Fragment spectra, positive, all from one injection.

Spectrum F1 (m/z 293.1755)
ions = {293.174: (999, "C17H25O4+ precursor"), 275.164: (747, "C17H23O3+ (H2O lost)"), 123.081: 502, 183.102: (460, "C10H15O3+ (C7H10O lost)"), 247.169: (443, "C16H23O2+ (CH2O2 lost)"), 109.065: (424, "C7H9O+ (C10H16O3 lost)"), 229.159: (396, "C16H21O+ (CH2O2 + H2O lost)"), 137.096: (379, "C9H13O+ (C8H12O3 lost)"), 275.201: 349, 81.070: (348, "C6H9+")}
Best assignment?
Composition C17H25O4+; not identified further. RT = 7.4 min

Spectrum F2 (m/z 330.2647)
ions = {87.044: (999, "C4H7O2+"), 270.279: 343, 177.164: (330, "C13H21+ (C5H15NO4 lost)"), 88.076: 310, 121.101: 113, 95.086: (109, "C7H11+"), 123.080: 99, 57.070: (93, "C4H9+"), 109.101: (81, "C8H13+"), 109.065: (75, "C7H9O+")}
Which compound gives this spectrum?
Composition C18H36NO4+; not identified further. RT = 7.3 min

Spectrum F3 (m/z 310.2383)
ions = {310.238: (999, "C18H32NO3+ precursor"), 158.118: (763, "C8H16NO2+ (C10H16O lost)"), 140.107: (404, "C8H14NO+ (C10H18O2 lost)"), 95.086: (76, "C7H11+"), 123.081: 76, 81.070: (65, "C6H9+"), 293.177: 61, 99.081: (60, "C6H11O+"), 69.070: (58, "C5H9+"), 141.091: (45, "C8H13O2+ (C10H19NO lost)")}
What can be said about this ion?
Composition C18H32NO3+; not identified further. RT = 7.4 min

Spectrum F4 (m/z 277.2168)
ions = {171.138: (999, "C10H19O2+ (C8H10 lost)"), 121.101: 621, 277.216: (491, "C18H29O2+ precursor"), 107.086: (470, "C8H11+ (C10H18O2 lost)"), 149.132: (465, "C11H17+ (C7H12O2 lost)"), 177.164: (459, "C13H21+ (C5H8O2 lost)"), 123.080: 424, 95.086: (397, "C7H11+ (C11H18O2 lost)"), 135.117: (374, "C10H15+ (C8H14O2 lost)"), 137.060: (349, "C8H9O2+ (C10H20 lost)")}
Which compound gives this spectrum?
Composition C18H29O2+; not identified further. RT = 7.3 min

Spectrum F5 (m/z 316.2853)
ions = {316.285: (999, "C18H38NO3+ precursor"), 106.087: (278, "C4H12NO2+"), 270.279: (172, "C17H36NO+ (CH2O2 lost)"), 57.070: (158, "C4H9+"), 88.076: (154, "C4H10NO+"), 71.086: (120, "C5H11+"), 73.028: (117, "C3H5O2+"), 244.264: (93, "C15H34NO+ (C3H4O2 lost)"), 109.101: (90, "C8H13+"), 85.101: (67, "C6H13+")}
Best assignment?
Composition C18H38NO3+; not identified further. RT = 7.3 min

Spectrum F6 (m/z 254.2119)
ions = {254.211: (999, "C15H28NO2+ precursor"), 208.206: (257, "C14H26N+ (CH2O2 lost)"), 95.086: (208, "C7H11+ (C8H17NO2 lost)"), 109.101: (177, "C8H13+ (C7H15NO2 lost)"), 69.070: (137, "C5H9+ (C10H19NO2 lost)"), 81.070: (123, "C6H9+ (C9H19NO2 lost)"), 83.086: (119, "C6H11+ (C9H17NO2 lost)"), 135.117: (117, "C10H15+ (C5H13NO2 lost)"), 152.143: (115, "C10H18N+ (C5H10O2 lost)"), 198.080: 113}
Best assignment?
Composition C15H28NO2+; not identified further. RT = 7.2 min

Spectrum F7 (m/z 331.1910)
ions = {331.190: (999, "C20H27O4+ precursor"), 69.070: (397, "C5H9+"), 109.101: (377, "C8H13+"), 111.117: (356, "C8H15+"), 313.180: (354, "C20H25O3+ (H2O lost)"), 159.121: 342, 160.123: 255, 159.081: (234, "C11H11O+ (C9H16O3 lost)"), 158.118: 222, 95.086: (215, "C7H11+")}
Best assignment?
Composition C20H27O4+; not identified further. RT = 7.4 min

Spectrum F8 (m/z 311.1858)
ions = {57.070: (999, "C4H9+"), 153.055: (548, "C8H9O3+ (C9H18O2 lost)"), 255.122: (488, "C13H19O5+ (C4H8 lost)"), 225.112: (327, "C12H17O4+ (C5H10O lost)"), 311.189: (325, "C17H27O5+ precursor"), 237.112: (320, "C13H17O4+ (C4H10O lost)"), 293.175: (287, "C17H25O4+ (H2O lost)"), 123.080: 283, 165.091: (274, "C10H13O2+ (C7H14O3 lost)"), 275.201: 262}
Which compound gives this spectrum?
Composition C17H27O5+; not identified further. RT = 7.1 min

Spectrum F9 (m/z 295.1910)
ions = {137.060: (999, "C8H9O2+ (C9H18O2 lost)"), 177.164: (858, "C13H21+ (C4H6O4 lost)"), 277.180: (821, "C17H25O3+ (H2O lost)"), 121.101: 742, 95.086: (553, "C7H11+"), 107.086: (525, "C8H11+ (C9H16O4 lost)"), 123.081: 513, 135.117: (483, "C10H15+ (C7H12O4 lost)"), 109.101: (461, "C8H13+ (C9H14O4 lost)"), 81.070: (432, "C6H9+")}
Which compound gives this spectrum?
Composition C17H27O4+; not identified further. RT = 7.2 min

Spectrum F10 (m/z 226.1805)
ions = {226.180: (999, "C13H24NO2+ precursor"), 180.175: (496, "C12H22N+ (CH2O2 lost)"), 163.148: (257, "C12H19+ (CH5NO2 lost)"), 83.086: (192, "C6H11+ (C7H13NO2 lost)"), 81.070: (178, "C6H9+ (C7H15NO2 lost)"), 95.086: (156, "C7H11+ (C6H13NO2 lost)"), 91.054: 127, 97.101: (121, "C7H13+ (C6H11NO2 lost)"), 107.086: (120, "C8H11+ (C5H13NO2 lost)"), 121.101: 110}
What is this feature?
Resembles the [M+H-H2O]+ spectrum of FA 13:1;O2 (m/z 227.1642); the precursor differs by +HN -O. That gives C13H24NO2+. Treat the relationship as a lead only. RT = 7.4 min

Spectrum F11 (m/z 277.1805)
ions = {171.138: (999, "C10H19O2+ (C7H6O lost)"), 137.060: (439, "C8H9O2+ (C9H16O lost)"), 57.070: (268, "C4H9+"), 277.180: (253, "C17H25O3+ precursor"), 121.101: 218, 107.086: (198, "C8H11+ (C9H14O3 lost)"), 149.132: (176, "C11H17+ (C6H8O3 lost)"), 135.117: (170, "C10H15+ (C7H10O3 lost)"), 95.086: (169, "C7H11+ (C10H14O3 lost)"), 81.070: (152, "C6H9+ (C11H16O3 lost)")}
What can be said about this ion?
Composition C17H25O3+; not identified further. Possibly an in-source product of F9. RT = 7.2 min

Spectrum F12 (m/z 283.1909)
ions = {265.180: (999, "C16H25O3+ (H2O lost)"), 247.169: (973, "C16H23O2+ (2 H2O lost)"), 109.101: (727, "C8H13+ (C8H14O4 lost)"), 237.185: (617, "C15H25O2+ (CH2O2 lost)"), 137.096: (542, "C9H13O+ (C7H14O3 lost)"), 219.174: (525, "C15H23O+ (CH2O2 + H2O lost)"), 111.044: (379, "C6H7O2+ (C10H20O2 lost)"), 155.107: (340, "C9H15O2+ (C7H12O2 lost)"), 283.191: (338, "C16H27O4+ precursor"), 95.086: (292, "C7H11+ (C9H16O4 lost)")}
What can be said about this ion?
Composition C16H27O4+; not identified further. RT = 7.1 min

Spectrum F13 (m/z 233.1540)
ions = {233.154: (999, "C15H21O2+ precursor"), 173.132: (431, "C13H17+ (C2H4O2 lost)"), 175.112: (337, "C12H15O+ (C3H6O lost)"), 57.070: (296, "C4H9+ (C11H12O2 lost)"), 215.143: (292, "C15H19O+ (H2O lost)"), 95.086: (235, "C7H11+ (C8H10O2 lost)"), 105.070: (219, "C8H9+ (C7H12O2 lost)"), 197.132: (178, "C15H17+ (2 H2O lost)"), 119.086: (153, "C9H11+ (C6H10O2 lost)"), 145.101: (140, "C11H13+ (C4H8O2 lost)")}
What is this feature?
Composition C15H21O2+; not identified further. RT = 7.1 min

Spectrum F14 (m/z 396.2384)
ions = {83.049: (999, "C5H7O+"), 165.091: (547, "C10H13O2+"), 95.086: (324, "C7H11+"), 179.143: (321, "C12H19O+"), 361.202: (291, "C21H29O5+ (H2O + NH3 lost)"), 95.049: (280, "C6H7O+"), 123.081: 261, 121.101: 257, 396.237: (257, "C21H34NO6+ precursor"), 139.112: (255, "C9H15O+")}
Best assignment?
Composition C21H34NO6+; not identified further. RT = 7.3 min

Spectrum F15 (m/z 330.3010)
ions = {330.301: (999, "C19H40NO3+ precursor"), 87.044: (623, "C4H7O2+"), 270.279: (235, "C17H36NO+ (C2H4O2 lost)"), 177.164: (211, "C13H21+ (C6H19NO3 lost)"), 88.076: (206, "C4H10NO+"), 123.080: 67, 95.086: (63, "C7H11+"), 57.070: (62, "C4H9+"), 121.101: 59, 109.102: (52, "C8H13+")}
What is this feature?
Composition C19H40NO3+; not identified further. RT = 7.3 min

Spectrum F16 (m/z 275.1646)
ions = {275.165: (999, "C17H23O3+ precursor"), 257.154: (435, "C17H21O2+ (H2O lost)"), 229.159: (367, "C16H21O+ (CH2O2 lost)"), 149.096: (273, "C10H13O+ (C7H10O2 lost)"), 215.143: (240, "C15H19O+ (C2H4O2 lost)"), 217.123: (233, "C14H17O2+ (C3H6O lost)"), 121.101: 177, 119.086: (173, "C9H11+ (C8H12O3 lost)"), 147.117: (169, "C11H15+ (C6H8O3 lost)"), 123.080: 168}
Identity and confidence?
Composition C17H23O3+; not identified further. RT = 7.5 min

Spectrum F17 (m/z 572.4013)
ions = {131.070: (999, "C6H11O3+"), 59.049: (770, "C3H7O+"), 103.076: (124, "C5H11O2+"), 117.091: (117, "C6H13O2+"), 189.112: (71, "C9H17O4+"), 175.133: (45, "C9H19O3+"), 247.154: 31, 97.065: 29, 214.253: 28, 123.081: 27}
Best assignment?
Likely formula C27H54O11 ([M+NH4]+, ion C27H58NO11+). RT = 7.1 min.
Structure candidates for C27H54O11 [M+NH4]+, most likely first: CC(O)COC(C)COC(C)COC(C)COC(C)COC(C)COC(C)COC(C)COC(C)C(=O)O (in silico), p=0.10 | CC(O)COC(C)COC(C)COC(C)C(=O)OC(C)COC(C)COC(C)COC(C)COC(C)CO, p=0.08 | CC(O)COC(C)COC(C)COC(C)COC(C)COC(C)COC(C)COC(C)COCCC(=O)O, p=0.07 | something else, p=0.75

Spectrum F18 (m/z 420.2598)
ions = {99.044: (999, "C5H7O2+"), 97.065: (933, "C6H9O+"), 123.081: 590, 113.060: (517, "C6H9O2+"), 101.060: (441, "C5H9O2+"), 109.065: (378, "C7H9O+"), 95.086: (360, "C7H11+"), 111.081: (304, "C7H11O+"), 385.201: 301, 115.075: (300, "C6H11O2+")}
Annotation?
Likely formula C20H34O8 ([M+NH4]+, ion C20H38NO8+). RT = 7.3 min

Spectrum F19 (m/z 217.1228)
ions = {217.123: (999, "C14H17O2+ precursor"), 111.044: (903, "C6H7O2+ (C8H10 lost)"), 171.117: (494, "C13H15+ (CH2O2 lost)"), 157.101: (467, "C12H13+ (C2H4O2 lost)"), 175.112: (380, "C12H15O+ (C2H2O lost)"), 189.127: (369, "C13H17O+ (CO lost)"), 199.112: (287, "C14H15O+ (H2O lost)"), 83.049: (92, "C5H7O+ (C9H10O lost)"), 156.093: (91, "C12H12+•"), 173.132: (89, "C13H17+ (CO2 lost)")}
Which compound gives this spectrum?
Composition C14H17O2+; not identified further. May be an in-source fragment of F16. RT = 7.4 min

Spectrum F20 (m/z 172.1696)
ions = {172.169: (999, "C10H22NO+ precursor"), 116.107: (141, "C6H14NO+ (C4H8 lost)"), 130.159: (125, "C8H20N+ (C2H2O lost)"), 60.045: (47, "C2H6NO+ (C8H16 lost)"), 57.070: (25, "C4H9+ (C6H13NO lost)"), 109.101: (11, "C8H13+ (C2H9NO lost)"), 74.096: (10, "C4H12N+ (C6H10O lost)")}
Best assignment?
Composition C10H22NO+; not identified further. RT = 7.2 min

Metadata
Source given for the study: environmental samples
Instrument: Q Exactive
Study design: An inter-laboratory comparison of LC-MS/MS analysis of a surface dissolved organic matter (DOM) sample from a pier seawater collection, extracted by solid phase extraction. The runs compare different sample amounts or elution preparations of the same DOM extract.
Setting: pier surface seawater
Extract: solid phase extraction (PPL)
Material: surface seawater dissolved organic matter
Method: positive mode, MS2 DDA, Q Exactive
Study: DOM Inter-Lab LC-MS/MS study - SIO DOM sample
Tags: DOM, LC-MS/MS, Inter-Lab comparison
Repository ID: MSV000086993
